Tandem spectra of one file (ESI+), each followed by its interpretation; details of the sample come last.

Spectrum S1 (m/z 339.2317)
69.0701;7 [C5H9+]  74.0715;7  81.0699;15 [C6H9+]  83.0858;14 [C6H11+]  93.0700;9 [C7H9+]  95.0856;22 [C7H11+]  105.0700;4 [C8H9+]  107.0854;8 [C8H11+]  109.1013;11 [C8H13+]  121.1013;11 [C9H13+]  123.1170;8 [C9H15+]  131.0857;4  143.0857;7 [C11H11+]  159.1173;7 [C12H15+]  169.1017;10 [C13H13+]  171.1163;17 [C13H15+]  195.1169;23 [C15H15+]  197.1325;13 [C15H17+]  213.1277;15 [C15H17O+]  221.1328;10 [C17H17+]  223.1492;7 [C17H19+]  229.1232;4 [C15H17O2+]  231.1383;23 [C15H19O2+]  239.1429;25 [C17H19O+]  257.1533;100 [C17H21O2+ loss of C6H10]  258.0587;8  258.1570;10  265.1590;7 [C19H21O+ loss of C4H10O]  271.1693;16 [C18H23O2+ loss of C5H8]  277.1938;18  279.2117;7 [C21H27+ loss of C2H4O2]  283.1693;30 [C19H23O2+ loss of C4H8]  297.1851;11 [C20H25O2+ loss of C3H6]  303.2089;9  321.2201;56 [C23H29O+ loss of H2O]  339.2320;70 [C23H31O2+ (precursor)]
Ion formula probably C23H31O2+. (p = 0.81). RT = 4.2 min

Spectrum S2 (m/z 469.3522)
69.0702;66 [C5H9+]  81.0700;16 [C6H9+]  95.0856;15 [C7H11+]  97.0648;23 [C6H9O+]  107.0855;14 [C8H11+]  109.1012;22 [C8H13+]  115.0754;99 [C6H11O2+]  119.0857;8 [C9H11+]  121.1013;10 [C9H13+]  125.0961;10 [C8H13O+]  133.1012;9 [C10H13+]  145.1012;21 [C11H13+]  147.1168;17 [C11H15+]  157.1012;9 [C12H13+]  159.1170;21 [C12H15+]  161.1326;10 [C12H17+]  169.1011;9 [C13H13+]  171.1171;12 [C13H15+]  173.1326;15 [C13H17+]  199.1481;13 [C15H19+]  211.1482;17 [C16H19+]  213.1638;9 [C16H21+]  251.1796;14 [C19H23+]  253.1951;78 [C19H25+]  255.2107;100 [C19H27+]  256.2139;9  271.2053;62  273.2213;20  283.2413;23  297.2210;9  361.2892;15  379.2999;66 [C27H39O+ loss of H10O5]  380.3037;9  397.3105;38 [C27H41O2+ loss of H8O4]  415.3210;22 [C27H43O3+ loss of 3 H2O]  433.3313;15 [C27H45O4+ loss of 2 H2O]
Likely formula C27H48O6 ([M+H]+, ion C27H49O6+). Class: Steroids and steroid derivatives. (p = 0.97). RT = 4.2 min

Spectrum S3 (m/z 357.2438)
69.0703;7  81.0699;32 [C6H9+]  93.0699;22 [C7H9+]  95.0853;32 [C7H11+]  97.0648;7  105.0699;19 [C8H9+]  107.0856;18 [C8H11+]  109.1013;27  119.0857;20 [C9H11+]  121.1012;15 [C9H13+]  133.1010;8 [C10H13+]  135.1166;10 [C10H15+]  143.0858;7 [C11H11+]  145.1015;18 [C11H13+]  147.1171;17 [C11H15+]  157.1018;14 [C12H13+]  159.1169;21 [C12H15+]  161.1327;7 [C12H17+]  171.1164;9 [C13H15+]  173.1330;8 [C13H17+]  183.1171;6 [C14H15+]  185.1322;18 [C14H17+]  187.1478;9 [C14H19+]  197.1329;8 [C15H17+]  199.1483;15 [C15H19+]  213.1268;19 [C15H17O+]  227.1433;9 [C16H19O+]  229.1230;23 [C15H17O2+]  229.1589;7 [C16H21O+]  231.1375;7 [C15H19O2+]  239.1431;7  293.2251;8  321.2217;49 [C23H29O+ loss of 2 H2O]  339.2321;100 [C23H31O2+ loss of H2O]  340.2357;8  357.2424;69 [C23H33O3+ (precursor)]
Level 3: related to the [M+H-2H2O]+ ion of 3-alpha-7-beta-12-keto, CC(CCC(=O)O)C1CCC2C3C(O)CC4CC(O)CCC4(C)C3CC(=O)C12C, with -CH2 (-14.0157 Da). Ion formula C23H33O3+. The formula is firmer than the structure. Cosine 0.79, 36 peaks. RT = 4.2 min

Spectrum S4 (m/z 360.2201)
61.0111;12 [C2H5S+]  67.0546;18 [C5H7+]  81.0701;41 [C6H9+]  83.0856;10 [C6H11+]  91.0542;14 [C7H7+]  93.0699;19 [C7H9+]  95.0855;57 [C7H11+]  105.0701;12 [C8H9+]  107.0858;18 [C8H11+]  109.1012;23 [C8H13+]  119.0856;20 [C9H11+]  121.0647;13 [C8H9O+]  121.1012;24 [C9H13+]  131.0855;32 [C10H11+]  133.1011;15 [C10H13+]  135.0809;16 [C9H11O+]  135.1169;14 [C10H15+]  137.0958;13 [C9H13O+]  145.1013;24 [C11H13+]  147.1168;14 [C11H15+]  149.0961;24 [C10H13O+]  163.1120;22 [C11H15O+]  187.1483;26 [C14H19+]  201.1635;26 [C15H21+]  211.1480;26 [C16H19+]  219.1743;11 [C15H23O+]  223.1697;29 [C14H23O2+]  229.1589;25 [C16H21O+]  237.1848;33 [C15H25O2+]  247.1693;100 [C16H23O2+]  265.1787;15 [C16H25O3+ loss of C2H9NOS]  279.1411;20 [C16H23O2S+ loss of C2H11NO2]  297.1532;17 [C16H25O3S+ loss of C2H9NO]  325.1814;16  343.1941;64 [C18H31O4S+ loss of NH3]  360.2212;23 [C18H34NO4S+ (precursor)]
Ion formula probably C18H34NO4S+. (p = 0.76). RT = 4.3 min

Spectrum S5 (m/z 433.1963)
69.0702;10 [C5H9+]  81.0701;9 [C6H9+]  95.0856;8 [C7H11+]  99.0804;10 [C6H11O+]  101.0234;20 [C4H5O3+]  107.0856;7 [C8H11+]  109.1014;9 [C8H13+]  118.0863;10 [C5H12NO2+]  124.0757;13 [C7H10NO+]  138.0913;16 [C8H12NO+]  147.1167;6 [C11H15+]  148.0757;14 [C9H10NO+]  160.0761;10 [C10H10NO+]  166.0864;67 [C9H12NO2+]  188.0703;7 [C11H10NO2+]  202.0867;11 [C12H12NO2+]  206.0811;23 [C11H12NO3+]  216.1013;9 [C13H14NO2+]  220.0970;19 [C12H14NO3+]  248.0920;22 [C13H14NO4+]  262.1072;6 [C14H16NO4+]  266.1022;100 [C13H16NO5+]  267.1050;7  271.2053;6 [C19H27O+]  276.0854;8 [C14H14NO5+]  288.1595;9 [C17H22NO3+]  290.1025;21 [C15H16NO5+]  294.0967;54 [C14H16NO6+]  308.1129;11 [C15H18NO6+]  370.1647;8 [C21H24NO5+ loss of CH5NO2]  388.1739;9 [C21H26NO6+ loss of CH3NO]  397.3111;6  398.1595;9 [C22H24NO6+ loss of H2O + NH3]  415.1849;12 [C22H27N2O6+ loss of H2O]  416.1699;17 [C22H26NO7+ loss of NH3]  433.1981;30 [C22H29N2O7+ (precursor)]
Ion formula C22H29N2O7+; adduct and structure open. (p = 0.92). RT = 4.0 min

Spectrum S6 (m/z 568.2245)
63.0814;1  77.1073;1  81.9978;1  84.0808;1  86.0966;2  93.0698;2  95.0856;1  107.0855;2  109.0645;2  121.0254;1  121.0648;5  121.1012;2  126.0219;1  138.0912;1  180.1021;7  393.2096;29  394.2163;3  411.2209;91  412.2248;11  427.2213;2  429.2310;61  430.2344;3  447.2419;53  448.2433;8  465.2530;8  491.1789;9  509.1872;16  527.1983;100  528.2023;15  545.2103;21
Unknown. RT = 4.3 min

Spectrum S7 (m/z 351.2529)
55.0547;11 [C4H7+]  67.0546;9 [C5H7+]  81.0700;48 [C6H9+]  93.0699;36 [C7H9+]  95.0854;43 [C7H11+]  105.0696;10 [C8H9+]  107.0857;19 [C8H11+]  109.1012;17 [C8H13+]  119.0853;17 [C9H11+]  121.1009;14 [C9H13+]  123.0805;9 [C8H11O+]  131.0850;11 [C10H11+]  135.1169;8 [C10H15+]  143.0860;9 [C11H11+]  145.1022;9 [C11H13+]  147.0797;8 [C10H11O+]  147.1172;12 [C11H15+]  149.0965;8 [C10H13O+]  149.1325;43 [C11H17+]  157.1015;9 [C12H13+]  159.1164;14 [C12H15+]  161.1330;13 [C12H17+]  173.1327;14 [C13H17+]  175.1485;10 [C13H19+]  189.1271;8 [C13H17O+]  209.9253;9  223.1463;8  237.1649;11 [C18H21+]  267.2098;9 [C20H27+ loss of CH8O4]  315.1928;8  315.2319;19 [C21H31O2+ loss of 2 H2O]  333.2074;14  333.2432;100 [C21H33O3+ loss of H2O]
Likely formula C21H34O4 ([M+H]+, ion C21H35O4+). (p = 0.86). RT = 4.3 min.
Structure candidates for C21H34O4 [M+H]+, most likely first: 0.46 Tetrahydrocorticosterone, CC12CC(O)C3C(CCC4CC(O)CCC43C)C1CCC2C(=O)CO | 0.13 Pregnanetriolone, CC(O)C1(O)CCC2C3CCC4CC(O)CCC4(C)C3C(=O)CC21C | 0.08 Tetrahydrodeoxycortisol, CC12CCC(O)CC1CCC1C2CCC2(C)C1CCC2(O)C(=O)CO | 0.33 something else

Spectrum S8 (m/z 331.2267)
67.0546;19 [C5H7+]  79.0544;19 [C6H7+]  81.0699;40 [C6H9+]  83.0855;16 [C6H11+]  93.0699;38 [C7H9+]  95.0857;40 [C7H11+]  105.0699;25 [C8H9+]  107.0855;42 [C8H11+]  109.1011;32 [C8H13+]  119.0856;31 [C9H11+]  121.1012;30 [C9H13+]  124.0758;17  131.0855;24 [C10H11+]  133.1012;34 [C10H13+]  135.1169;62 [C10H15+]  145.1016;21 [C11H13+]  147.1167;66 [C11H15+]  149.0596;26 [C9H9O2+]  149.1324;27 [C11H17+]  151.0755;28 [C9H11O2+]  151.1111;9  159.1168;29 [C12H15+]  161.1328;100 [C12H17+]  175.1482;34 [C13H19+]  179.1074;10 [C11H15O2+]  180.1013;38  185.1333;9 [C14H17+]  195.1010;20 [C11H15O3+]  203.1068;10 [C13H15O2+]  231.1376;11 [C15H19O2+]  253.1950;18  267.2110;28  295.2040;9  313.2162;62 [C21H29O2+ loss of H2O]  315.0481;22  331.2272;89 [C21H31O3+ (precursor)]
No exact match. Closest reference: Androsterone, CC12CCC3C(CCC4CC(O)CCC43C)C1CCC2=O ([M+H-H2O]+ 273.2213), shifted by +58.0055 (+C2H2O2). That gives C21H31O3+. The scaffold is a hypothesis. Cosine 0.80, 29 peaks. RT = 4.2 min

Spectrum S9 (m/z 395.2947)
81.0701;21 [C6H9+]  93.0699;15 [C7H9+]  95.0854;33 [C7H11+]  97.1012;8 [C7H13+]  105.0702;9 [C8H9+]  107.0855;15 [C8H11+]  109.1015;8 [C8H13+]  119.0856;18 [C9H11+]  129.0700;32 [C10H9+]  131.0858;19 [C10H11+]  133.1013;8 [C10H13+]  135.1172;9 [C10H15+]  143.0857;15 [C11H11+]  145.1017;22 [C11H13+]  147.1169;8 [C11H15+]  155.0859;19 [C12H11+]  157.1013;16 [C12H13+]  159.1169;20 [C12H15+]  169.1016;19 [C13H13+]  171.1174;9 [C13H15+]  173.1330;17 [C13H17+]  183.1175;8 [C14H15+]  197.1330;18 [C15H17+]  199.1488;15 [C15H19+]  209.1329;21 [C16H17+]  211.1486;52 [C16H19+]  243.1380;16 [C16H19O2+]  251.1788;65 [C19H23+]  252.1871;8 [C19H24+•]  253.1945;26 [C19H25+]  313.2170;15 [C21H29O2+ loss of C6H10]  325.2166;30 [C22H29O2+ loss of C5H10]  343.2261;18  377.2309;26  377.2832;19 [C27H37O+ loss of H2O]  395.2945;100 [C27H39O2+ (precursor)]
Formula only (level 4): ion C27H39O2+; adduct uncertain. RT = 4.2 min

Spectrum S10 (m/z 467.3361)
81.0701;27 [C6H9+]  83.0493;46 [C5H7O+]  93.0699;13 [C7H9+]  95.0491;12 [C6H7O+]  95.0855;30 [C7H11+]  99.0805;14 [C6H11O+]  107.0855;14 [C8H11+]  109.0649;16 [C7H9O+]  109.1014;15 [C8H13+]  113.0597;58 [C6H9O2+]  119.0856;16 [C9H11+]  121.1013;14 [C9H13+]  133.1012;17 [C10H13+]  139.0505;12  141.0908;25 [C8H13O2+]  145.1012;23 [C11H13+]  147.1167;20 [C11H15+]  159.1019;12 [C8H15O3+]  159.1170;22 [C12H15+]  161.1327;15 [C12H17+]  173.1324;16 [C13H17+]  199.1484;15 [C15H19+]  201.1639;16 [C15H21+]  211.1485;13 [C16H19+]  213.1643;12 [C16H21+]  253.1950;64 [C19H25+]  255.2107;100 [C19H27+]  271.2053;72  273.2208;30 [C19H29O+]  283.2416;36  311.2360;14  377.2853;14 [C27H37O+ loss of H10O5]  395.2943;26 [C27H39O2+ loss of H8O4]  413.3063;37 [C27H41O3+ loss of 3 H2O]  431.3151;40 [C27H43O4+ loss of 2 H2O]  449.3264;13 [C27H45O5+ loss of H2O]
Ion formula C27H47O6+; adduct and structure open. (p = 0.92). RT = 4.3 min

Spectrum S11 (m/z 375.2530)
81.0702;15 [C6H9+]  93.0698;13 [C7H9+]  95.0857;22 [C7H11+]  107.0857;12 [C8H11+]  109.0647;10 [C7H9O+]  109.1013;10 [C8H13+]  119.0856;12 [C9H11+]  121.1009;13 [C9H13+]  133.1012;13 [C10H13+]  145.1015;11 [C11H13+]  159.1170;15 [C12H15+]  169.1011;10 [C13H13+]  171.1166;16 [C13H15+]  185.1328;11 [C14H17+]  195.1159;10  197.1321;10 [C15H17+]  199.1477;9 [C15H19+]  213.1280;17 [C15H17O+]  219.1752;8 [C15H23O+]  225.1639;8 [C17H21+]  227.1432;10 [C16H19O+]  229.1226;13 [C15H17O2+]  231.1386;20 [C15H19O2+]  239.1426;17  251.1794;8  257.1543;26 [C17H21O2+]  277.1948;9 [C21H25+ loss of C2H10O4]  293.2254;13 [C22H29+ loss of CH6O4]  303.2108;10 [C23H27+ loss of H8O4]  321.2207;66 [C23H29O+ loss of 3 H2O]  322.2256;9  339.2323;100 [C23H31O2+ loss of 2 H2O]  340.2351;11  356.2678;8  357.2424;52 [C23H33O3+ loss of H2O]  375.2554;14 [C23H35O4+ (precursor)]
Ion formula C23H35O4+; adduct and structure open. Class: Steroids and steroid derivatives. (p = 1.00). RT = 4.2 min

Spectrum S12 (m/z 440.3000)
59.0496;21 [C3H7O+]  81.0699;12 [C6H9+]  83.0858;6 [C6H11+]  93.0700;12 [C7H9+]  95.0856;19 [C7H11+]  105.0698;20 [C8H9+]  107.0854;15 [C8H11+]  121.1011;16 [C9H13+]  124.0755;7  131.0854;7 [C10H11+]  133.1013;13 [C10H13+]  135.1168;7 [C10H15+]  143.0859;14 [C11H11+]  145.0284;15 [C9H5O2+]  145.1010;12 [C11H13+]  147.1168;17 [C11H15+]  157.1017;11 [C12H13+]  159.1170;11 [C12H15+]  166.0863;24 [C9H12NO2+]  168.1022;18 [C9H14NO2+]  173.1320;13 [C13H17+]  177.0546;22 [C10H9O3+]  209.1331;6 [C16H17+]  225.1644;43 [C17H21+]  293.1873;6  315.2105;7  323.2356;7 [C23H31O+]  333.2226;17  341.2489;16 [C23H33O2+ loss of CH9NO4]  351.2324;63 [C24H31O2+ loss of H11NO4]  359.2580;14 [C23H35O3+ loss of CH7NO3]  369.2426;100 [C24H33O3+ loss of H9NO3]  370.2471;16  387.2545;58 [C24H35O4+ loss of 2 H2O + NH3]  388.2547;11  405.2640;22 [C24H37O5+ loss of H2O + NH3]
Ion formula C24H42NO6+; adduct and structure open. Class: Steroids and steroid derivatives. (p = 0.98). RT = 4.3 min

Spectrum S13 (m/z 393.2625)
81.0700;18 [C6H9+]  83.0856;11 [C6H11+]  93.0697;12 [C7H9+]  95.0854;27 [C7H11+]  105.0698;6 [C8H9+]  107.0854;19 [C8H11+]  119.0856;15 [C9H11+]  121.1010;12 [C9H13+]  126.0221;6  131.0856;6 [C10H11+]  133.1010;15 [C10H13+]  145.1009;10 [C11H13+]  147.1167;12 [C11H15+]  149.0237;20 [C8H5O3+]  149.0969;6 [C10H13O+]  150.0265;7  159.1168;11 [C12H15+]  171.1171;16 [C13H15+]  183.1163;6 [C14H15+]  185.1325;12 [C14H17+]  197.1329;7 [C15H17+]  213.1273;11 [C15H17O+]  213.1638;11 [C16H21+]  231.1388;6 [C15H19O2+]  257.1547;6  277.1946;6 [C21H25+]  279.2104;15 [C21H27+]  281.1916;23 [C20H25O+]  303.2106;7 [C23H27+ loss of H10O5]  321.2212;45 [C23H29O+ loss of H8O4]  339.2319;70 [C23H31O2+ loss of 3 H2O]  340.2349;7  357.2423;44 [C23H33O3+ loss of 2 H2O]  375.2128;9  375.2536;100 [C23H35O4+ loss of H2O]  376.2571;20
Ion formula C23H37O5+; adduct and structure open. (p = 1.00). RT = 4.2 min

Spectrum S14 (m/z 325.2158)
55.0547;3  67.0545;3  69.0700;3  81.0702;8 [C6H9+]  83.0856;12 [C6H11+]  85.0647;3  93.0698;3  95.0856;10 [C7H11+]  107.0854;3  109.1013;5 [C8H13+]  124.0758;8  133.1008;4  143.0846;4  145.1016;3  156.0118;10  164.0714;3  169.1011;28 [C13H13+]  180.1021;37  181.1037;10  183.1170;9 [C14H15+]  195.1172;9 [C15H15+]  197.1330;3  202.0836;12  217.1230;4 [C14H17O2+]  238.0385;8  240.0541;4  243.1379;69 [C16H19O2+ loss of C6H10]  244.1410;5  251.1794;100 [C19H23+ loss of C3H6O2]  252.1838;10  255.1366;3  257.1535;20 [C17H21O2+ loss of C5H8]  269.1536;14 [C18H21O2+ loss of C4H8]  283.1688;3  303.1691;3  325.2183;54 [C22H29O2+ (precursor)]
Ion formula C22H29O2+; adduct and structure open. (p = 0.92). RT = 4.1 min

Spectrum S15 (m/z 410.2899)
81.0700;8 [C6H9+]  83.0856;6 [C6H11+]  93.0700;4 [C7H9+]  95.0856;10 [C7H11+]  105.0699;4  107.0855;6 [C8H11+]  109.1014;4 [C8H13+]  119.0857;9 [C9H11+]  121.1015;4 [C9H13+]  124.0425;4  133.1011;6 [C10H13+]  145.1015;4  147.1167;4  157.1010;4  159.1166;7 [C12H15+]  171.1171;9 [C13H15+]  195.1177;6 [C15H15+]  211.1483;4  213.1272;12 [C15H17O+]  229.1218;6  231.1388;15  239.1444;13  257.1534;38  265.1571;3  271.1690;6  277.1947;4  283.1690;8  303.2097;9  321.2213;69 [C23H29O+ loss of H11NO4]  321.2572;3  322.2245;8  339.2320;100 [C23H31O2+ loss of H9NO3]  340.2357;12  357.2429;53 [C23H33O3+ loss of 2 H2O + NH3]  358.2460;7  375.2546;22 [C23H35O4+ loss of H2O + NH3]
Likely formula C23H36O5 ([M+NH4]+, ion C23H40NO5+). Class: Steroids and steroid derivatives. (p = 0.95). RT = 4.2 min.
Structure candidates for C23H36O5 [M+NH4]+, most likely first: 0.48 CC(CC(=O)O)C1CCC2C3C(=O)CC4CC(O)CCC4(C)C3CC(O)C12C | 0.05 CC12CCC(O)CC1CC(=O)C1C2CC(O)C2(C)C(CCCC(=O)O)CCC12 | 0.04 CC(CCC(=O)O)C1CCC2C3C(O)CC4CC(O)CCC4(C)C3CC3OC312 | 0.43 something else

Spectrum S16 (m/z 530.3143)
81.0702;6 [C6H9+]  95.0854;7 [C7H11+]  124.0427;100 [C3H10NO2S+]  145.1010;9 [C11H13+]  147.1167;8 [C11H15+]  157.1011;6 [C12H13+]  159.1170;10 [C12H15+]  161.1324;6 [C12H17+]  162.1129;11 [C7H16NO3+]  173.1329;7 [C13H17+]  180.1021;19 [C10H14NO2+]  183.1173;7 [C14H15+]  194.0484;28 [C6H12NO4S+]  199.1480;11 [C15H19+]  206.0832;8  209.1330;9 [C16H17+]  211.1488;7 [C16H19+]  222.0804;12 [C8H16NO4S+]  225.1639;8 [C17H21+]  227.1431;10 [C16H19O+]  251.1797;7 [C19H23+]  253.1597;7 [C18H21O+]  253.1948;59 [C19H25+]  255.2107;49 [C19H27+]  271.2053;33 [C19H27O+]  283.2420;8 [C21H31+]  293.2261;19  314.1373;7  317.2265;11 [C24H29+]  331.1653;8  332.1691;7 [C15H26NO7+]  335.2369;36 [C24H31O+]  353.2472;8 [C24H33O2+]  458.2729;23 [C27H40NO3S+ loss of H8O4]  476.2850;11 [C27H42NO4S+ loss of 3 H2O]  494.2924;6 [C27H44NO5S+ loss of 2 H2O]
Likely formula C27H47NO7S ([M+H]+, ion C27H48NO7S+). Class: Steroids and steroid derivatives. (p = 0.92). RT = 4.1 min

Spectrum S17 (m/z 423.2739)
67.0547;10  74.0715;12  75.0266;13  77.0057;12  81.0700;22 [C6H9+]  93.0699;26 [C7H9+]  95.0855;29 [C7H11+]  105.0699;22 [C8H9+]  107.0856;25 [C8H11+]  109.0648;9 [C7H9O+]  109.1012;19 [C8H13+]  111.0808;10 [C7H11O+]  119.0857;21 [C9H11+]  131.0855;12 [C10H11+]  133.1012;11 [C10H13+]  143.0852;9 [C11H11+]  145.1010;21 [C11H13+]  147.1161;11 [C11H15+]  157.1016;21 [C12H13+]  159.1168;10 [C12H15+]  169.1017;10 [C13H13+]  171.1173;20 [C13H15+]  195.1169;11  197.1323;9 [C15H17+]  199.1488;13 [C15H19+]  225.1640;41 [C17H21+]  229.1593;11 [C16H21O+]  241.1953;22  287.1999;23  323.2370;9 [C23H31O+]  333.2205;12 [C24H29O+ loss of H10O5]  351.2312;61 [C24H31O2+ loss of H8O4]  369.2427;100 [C24H33O3+ loss of 3 H2O]  387.2526;53 [C24H35O4+ loss of 2 H2O]  405.2641;27 [C24H37O5+ loss of H2O]  423.2748;33 [C24H39O6+ (precursor)]
Level 3: related to the [M+H]+ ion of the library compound, CC(CCC(=O)O)C1CCC2C3C(=O)C(O)C4CC(O)CCC4(C)C3CCC12C, with +O (+15.9949 Da). Likely C24H38O6, observed as [M+H]+. The formula is firmer than the structure. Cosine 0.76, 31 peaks. RT = 4.1 min

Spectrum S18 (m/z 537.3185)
60.0812;22 [C3H10N+]  67.0545;5 [C5H7+]  81.0700;11 [C6H9+]  83.0857;4 [C6H11+]  85.0285;90 [C4H5O2+]  86.0965;4 [C5H12N+]  93.0697;6 [C7H9+]  95.0856;17 [C7H11+]  107.0854;5 [C8H11+]  109.1012;10 [C8H13+]  121.1013;12 [C9H13+]  125.0964;4 [C8H13O+]  126.0220;62 [C2H8NO3S+]  131.0858;3  133.1014;5 [C10H13+]  135.1170;10 [C10H15+]  144.1022;20 [C7H14NO2+]  145.1016;4 [C11H13+]  147.1169;5 [C11H15+]  149.1326;5 [C11H17+]  162.1126;5 [C7H16NO3+]  173.1326;5 [C13H17+]  187.1484;4 [C14H19+]  223.2053;5 [C15H27O+]  268.2255;4  287.2219;18 [C16H31O4+]  355.2644;4 [C24H35O2+]  358.2047;9 [C18H32NO4S+]  376.2161;10 [C18H34NO5S+]  385.3105;10  386.3142;5  403.3253;4 [C23H47O3S+]  411.3217;11 [C23H43N2O4+]  412.3058;44 [C23H42NO5+]  447.3488;4  537.3199;100 [C25H49N2O8S+ (precursor)]
Likely formula C25H48N2O8S ([M+H]+, ion C25H49N2O8S+). (p = 0.96). RT = 4.3 min.
Structure candidates for C25H48N2O8S [M+H]+, most likely first: 0.21 C[N+](C)(C)CC(CC(=O)[O-])OC(=O)CCCCCCCCCCCCCCC(=O)NCCS(=O)(=O)O (in silico) | 0.79 something else
